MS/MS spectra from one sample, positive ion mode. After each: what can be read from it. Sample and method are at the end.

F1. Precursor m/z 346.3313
(310.3102,1000) C20H40NO+ (2 H2O lost);
(298.3088,314) C19H40NO+ (CH4O2 lost);
(292.2978,312);
(311.3138,305);
(328.3220,254) C20H42NO2+ (H2O lost);
(105.0350,203);
(280.2996,139) C19H38N+ (CH6O3 lost);
(346.3291,130) C20H44NO3+ (precursor);
(282.3139,91) C19H40N+ (CH2O2 + H2O lost);
(163.0738,77);
(266.2836,74) C18H36N+ (C2H8O3 lost);
(293.3039,73);
(284.2998,71);
(95.0846,70) C7H11+;
(283.3223,63);
(147.1166,58) C11H15+ (C9H29NO3 lost);
(122.1043,53);
(329.3217,46)
Identity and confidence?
C20H44NO3+; most likely C20H43NO3 as [M+H]+. No structure assigned. Eluted at 365 s.

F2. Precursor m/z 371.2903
(136.1122,1000) C9H14N+;
(182.1175,889) C10H16NO2+ (C10H23NO2 lost);
(200.1282,844) C10H18NO3+ (C10H21NO lost);
(164.1081,592);
(155.1070,427) C9H15O2+;
(137.0960,330) C9H13O+;
(109.1020,199) C8H13+;
(183.1203,178);
(119.0860,91) C9H11+;
(351.3358,91);
(110.1107,81);
(369.4255,75);
(147.1234,73);
(157.1091,73);
(165.0967,69);
(154.1177,67);
(111.0501,65);
(156.1127,58)
What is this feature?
C20H39N2O4+; most likely C20H35NO4 as [M+NH4]+. No structure assigned. Likely class: Fatty Acyls. Eluted at 412 s.

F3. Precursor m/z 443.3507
(399.3250,1000) C27H43O2+ (C2H4O lost);
(175.1106,767);
(191.1065,522) C12H15O2+;
(287.2003,495) C19H27O2+ (C10H20O lost);
(173.0958,467) C12H13O+;
(159.1160,419) C12H15+;
(285.1851,402) C19H25O2+ (C10H22O lost);
(133.1010,400) C10H13+;
(149.1321,383) C11H17+;
(443.3534,381) C29H47O3+ (precursor);
(135.1157,340);
(381.3126,334);
(107.0856,321) C8H11+;
(145.1002,315) C11H13+;
(147.1171,304) C11H15+;
(269.1907,300) C19H25O+ (C10H22O2 lost);
(199.1479,291) C15H19+;
(161.0967,277) C11H13O+
Best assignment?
Ion formula C29H47O3+; adduct and structure open. Eluted at 340 s.

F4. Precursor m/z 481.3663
(481.3660,1000) C32H49O3+ (precursor);
(217.1576,979) C15H21O+;
(189.1627,281) C14H21+;
(218.1598,182);
(213.1653,119);
(199.1479,91) C15H19+;
(231.1735,89) C16H23O+;
(135.1158,63) C10H15+;
(147.1153,61);
(119.0860,51) C9H11+;
(190.1684,49);
(133.1001,48) C10H13+;
(215.1805,48);
(161.1320,46) C12H17+;
(421.3440,43) C30H45O+ (C2H4O2 lost);
(159.1187,43);
(121.0994,41);
(145.1024,40)
Which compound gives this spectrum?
Ion formula C32H49O3+; adduct and structure open. Eluted at 476 s.

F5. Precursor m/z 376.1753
(149.0596,1000) C9H9O2+ (piece *CCOC(=O)c1ccccc1);
(105.0330,161) C7H5O+ benzoyl;
(150.0645,133);
(121.1031,66);
(149.0987,33);
(187.1481,28);
(159.1164,26);
(145.1004,25);
(109.0644,24);
(121.0296,24);
(159.0854,23);
(117.0739,22);
(173.1318,20);
(133.1028,20)
What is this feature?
Triethylene glycol dibenzoate, O=C(OCCOCCOCCOC(=O)c1ccccc1)c1ccccc1; C20H22O6, [M+NH4]+. No standard was run. Eluted at 338 s.
Candidates for C20H22O6 [M+NH4]+, with the chance of each: 0.93 Triethylene glycol dibenzoate, O=C(OCCOCCOCCOC(=O)c1ccccc1)c1ccccc1; 0.07 not listed

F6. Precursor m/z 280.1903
(224.1279,1000) C12H18NO3+ (C4H8 lost);
(280.1902,586) C16H26NO3+ (precursor);
(225.1312,156);
(195.0888,120) C10H13NO3+•;
(152.1060,55) C9H14NO+ (C7H12O2 lost);
(150.0912,44) C9H12NO+ (C7H14O2 lost);
(194.0833,34);
(165.0919,23)
What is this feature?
C16H26NO3+; most likely C16H25NO3 as [M+H]+. No structure assigned. Eluted at 358 s.

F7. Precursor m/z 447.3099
(383.2939,1000) C26H39O2+ (CH2O2 + H2O lost);
(199.1476,483) C15H19+;
(161.1315,468) C12H17+;
(133.1010,441) C10H13+;
(235.1707,425);
(137.1321,412) C10H17+;
(175.1470,405);
(109.1008,389) C8H13+;
(245.1535,381) C16H21O2+;
(149.1319,372) C11H17+;
(217.1577,352) C15H21O+;
(185.1317,348) C14H17+;
(157.0994,340);
(159.1175,340) C12H15+;
(147.1167,322) C11H15+;
(135.1161,300) C10H15+;
(197.1307,294);
(243.1367,290) C16H19O2+
Identity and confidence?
Ion formula C27H43O5+; adduct and structure open. Eluted at 310 s.

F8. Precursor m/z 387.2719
(205.1307,1000) C10H18N2NaO+ (C10H18N2O lost);
(178.1196,216) C9H17NNaO+;
(206.1341,102)
Annotation?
Ion formula C20H36N4NaO2+; adduct and structure open. Eluted at 207 s.

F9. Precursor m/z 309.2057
(245.1901,1000) C17H25O+ (CH2O2 + H2O lost);
(175.1123,257) C12H15O+ (C6H14O3 lost);
(246.1913,257);
(151.1104,232);
(165.0903,231) C10H13O2+ (C8H16O2 lost);
(105.0688,208) C8H9+;
(133.1003,188) C10H13+ (C8H16O4 lost);
(109.0281,182) C6H5O2+;
(291.1939,171) C18H27O3+ (H2O lost);
(107.0872,167);
(147.0807,156) C10H11O+ (C8H18O3 lost);
(157.1016,133) C12H13+ (C6H16O4 lost);
(263.2020,125);
(217.1942,119) C16H25+ (C2H4O4 lost);
(119.0849,118) C9H11+ (C9H18O4 lost);
(273.1862,110);
(161.0981,105);
(125.0975,99)
What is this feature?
Ion formula C18H29O4+; adduct and structure open. Eluted at 327 s.

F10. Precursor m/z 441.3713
(219.1741,1000) C15H23O+;
(147.1170,996) C11H15+;
(189.1643,940) C14H21+;
(205.1967,875);
(95.0865,858);
(109.1007,858) C8H13+;
(405.3506,851) C30H45+ (2 H2O lost);
(203.1793,787) C15H23+;
(135.1172,783) C10H15+;
(107.0863,714) C8H11+;
(187.1486,638) C14H19+;
(161.1318,616) C12H17+;
(149.1312,606);
(175.1492,597);
(121.1007,565) C9H13+;
(245.2232,558);
(259.2430,550) C19H31+ (C11H18O2 lost);
(191.1794,548) C14H23+
Best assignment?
Ion formula C30H49O2+; adduct and structure open. Eluted at 458 s.

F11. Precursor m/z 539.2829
(225.1128,1000) C12H17O4+;
(165.0907,888) C10H13O2+;
(183.1015,528) C10H15O3+;
(226.1144,264);
(166.0957,213);
(201.1102,158) C8H18NaO4+;
(243.1205,126) C10H20NaO5+;
(537.3140,103);
(209.1117,99);
(495.3026,99);
(153.0922,95);
(367.1304,92);
(159.1129,82);
(203.1091,82);
(147.1156,79);
(459.3375,73);
(173.1318,71) C13H17+;
(185.0722,69)
Which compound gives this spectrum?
C26H44NaO10+; most likely C26H44O10 as [M+Na]+. No structure assigned. Eluted at 392 s.

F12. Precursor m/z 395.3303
(211.1488,1000) C16H19+ (C12H24O lost);
(251.1795,922) C19H23+ (C9H20O lost);
(225.1631,630) C17H21+ (C11H22O lost);
(197.1338,483);
(199.1498,464);
(157.1008,426) C12H13+;
(159.1178,426);
(185.1319,413) C14H17+;
(171.1168,393) C13H15+;
(143.0852,365) C11H11+;
(195.1145,363);
(253.1959,346) C19H25+ (C9H18O lost);
(183.1157,315) C14H15+;
(213.1626,303) C16H21+ (C12H22O lost);
(212.1517,269);
(169.1031,257);
(209.1316,254) C16H17+ (C12H26O lost);
(155.0875,249)
Best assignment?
Ion formula C28H43O+; adduct and structure open. Likely class: Steroids and steroid derivatives. Eluted at 431 s.

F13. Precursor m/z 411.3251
(173.0958,1000) C12H13O+;
(191.1066,840) C12H15O2+;
(175.1112,211) C12H15O+;
(174.0986,112);
(192.1105,100);
(393.3144,82) C28H41O+ (H2O lost);
(215.1414,66);
(187.1111,60) C13H15O+;
(213.1277,57) C15H17O+ (C13H26O lost);
(145.1023,47);
(241.1577,44) C17H21O+ (C11H22O lost);
(411.3275,36) C28H43O2+ (precursor);
(147.0794,33);
(201.1254,29);
(158.0706,28);
(394.3155,26);
(199.1109,24);
(135.1174,23)
Best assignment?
C28H43O2+; most likely C28H42O2 as [M+H]+. No structure assigned. Likely class: Steroids and steroid derivatives. Eluted at 466 s.
Candidates, with the chance of each: 0.18 C=C(CCC(C)C1CCC2C3=C(CCC21C)C1(C)CCC(O)CC1=CC3=O)C(C)C as [M+H]+ (in silico); 0.13 Ergosterol peroxide, CC(C)C(C)C=CC(C)C1CCC2C1(C)CCC1C23C=CC2(CC(O)CCC12C)OO3 as [M+H-H2O]+; 0.69 not listed

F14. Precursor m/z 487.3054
(155.1424,1000) C10H19O+;
(185.1309,786);
(187.1466,690);
(423.2906,684) C28H39O3+ (CH2O2 + H2O lost);
(131.0848,578) C10H11+;
(287.2371,510) C20H31O+;
(133.1001,481) C10H13+;
(145.1000,442);
(259.1318,425) C16H19O3+;
(109.1007,365) C8H13+;
(159.1167,348) C12H15+;
(395.2980,323);
(137.0584,316);
(181.1017,313) C14H13+;
(227.1061,312) C15H15O2+;
(171.1169,283) C13H15+;
(241.1566,277);
(405.2779,257) C28H37O2+ (CH6O4 lost)
Which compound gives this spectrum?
Ion formula C29H43O6+; adduct and structure open. Eluted at 285 s.

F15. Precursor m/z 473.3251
(271.1697,1000) C18H23O2+;
(287.1631,986) C18H23O3+ (C11H22O2 lost);
(269.1526,953) C18H21O2+;
(133.1010,937) C10H13+;
(273.1484,733) C17H21O3+;
(241.1596,690) C17H21O+;
(455.3123,673);
(161.0945,510);
(315.1567,451);
(189.1631,446) C14H21+;
(147.1152,427);
(177.0916,421) C11H13O2+;
(427.3150,410);
(137.0582,370);
(121.1021,341);
(147.0798,338) C10H11O+;
(255.1387,338) C17H19O2+;
(297.1504,338)
Which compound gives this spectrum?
Ion formula C29H45O5+; adduct and structure open. Eluted at 328 s.

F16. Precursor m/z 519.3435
(519.3423,1000) C32H48NaO4+ (precursor);
(459.3222,937) C30H44NaO2+ (C2H4O2 lost);
(460.3246,305);
(461.3308,84)
What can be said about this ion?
Ion formula C32H48NaO4+; adduct and structure open. This ion alone may not settle the call. Eluted at 481 s.

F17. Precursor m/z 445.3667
(427.3561,1000) C29H47O2+ (H2O lost);
(287.2002,952) C19H27O2+ (C10H22O lost);
(191.1071,688) C12H15O2+;
(445.3680,488) C29H49O3+ (precursor);
(269.1890,445);
(175.1116,419) C12H15O+;
(409.3445,374) C29H45O+ (2 H2O lost);
(173.0948,295);
(428.3628,277) C29H48O2+•;
(133.1017,238) C10H13+;
(149.1316,199) C11H17+;
(215.1421,191) C15H19O+;
(161.0951,188) C11H13O+;
(109.1019,181) C8H13+;
(145.1010,180) C11H13+;
(288.2023,174);
(147.1163,170) C11H15+;
(227.1427,164) C16H19O+
Identity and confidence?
Ion formula C29H49O3+; adduct and structure open. Likely class: Steroids and steroid derivatives. Eluted at 395 s.

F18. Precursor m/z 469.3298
(469.3322,1000) C30H45O4+ (precursor);
(149.0601,456) C9H9O2+;
(423.3269,425) C29H43O2+ (CH2O2 lost);
(189.1637,424) C14H21+;
(233.1537,266) C15H21O2+;
(217.1583,215) C15H21O+;
(424.3314,162);
(271.2047,154) C19H27O+ (C11H18O3 lost);
(235.1699,135) C15H23O2+;
(187.1493,130);
(175.1482,127) C13H19+;
(205.1576,117) C14H21O+;
(119.0856,110) C9H11+;
(147.1160,98) C11H15+;
(135.0809,91) C9H11O+;
(317.2119,90) C20H29O3+ (C10H16O lost);
(163.0760,90) C10H11O2+;
(405.3144,85) C29H41O+ (CH2O2 + H2O lost)
Best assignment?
Ion formula C30H45O4+; adduct and structure open. Eluted at 388 s.

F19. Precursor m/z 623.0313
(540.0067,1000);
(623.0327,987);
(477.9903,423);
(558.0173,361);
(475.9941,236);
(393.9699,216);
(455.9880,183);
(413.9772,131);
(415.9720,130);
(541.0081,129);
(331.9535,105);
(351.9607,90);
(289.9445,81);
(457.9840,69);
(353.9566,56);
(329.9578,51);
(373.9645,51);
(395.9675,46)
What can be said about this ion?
Not annotated. Eluted at 259 s.

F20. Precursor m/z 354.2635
(182.1178,1000) C10H16NO2+ (C10H20O2 lost);
(200.1279,944) C10H18NO3+ (C10H18O lost);
(165.0917,247) C10H13O2+ (C10H23NO2 lost);
(312.2537,206) C18H34NO3+ (C2H2O lost);
(136.1129,171) C9H14N+;
(183.1042,159) C13H13N+•;
(137.0950,135);
(164.1066,128) C10H14NO+ (C10H22O3 lost);
(224.1264,126);
(109.1016,110) C8H13+;
(294.2440,109) C18H32NO2+ (C2H4O2 lost);
(154.1214,96);
(206.1189,80);
(201.1306,66);
(196.1343,64);
(242.1405,64);
(313.2584,41);
(178.1238,30)
Identity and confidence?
Ion formula C20H36NO4+; adduct and structure open. Eluted at 366 s.

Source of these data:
Source: Atta texana
MS platform: maXis
Study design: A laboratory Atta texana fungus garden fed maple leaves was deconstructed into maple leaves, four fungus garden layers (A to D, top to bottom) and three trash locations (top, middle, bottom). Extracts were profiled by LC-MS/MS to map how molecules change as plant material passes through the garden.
Setting: fungus garden layer D
Method: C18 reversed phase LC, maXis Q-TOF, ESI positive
Extract: dichloromethane-methanol (2:1)
Material: fungus garden
Dataset: 3D Atta texana fungus garden deconstruction - raw data
Repository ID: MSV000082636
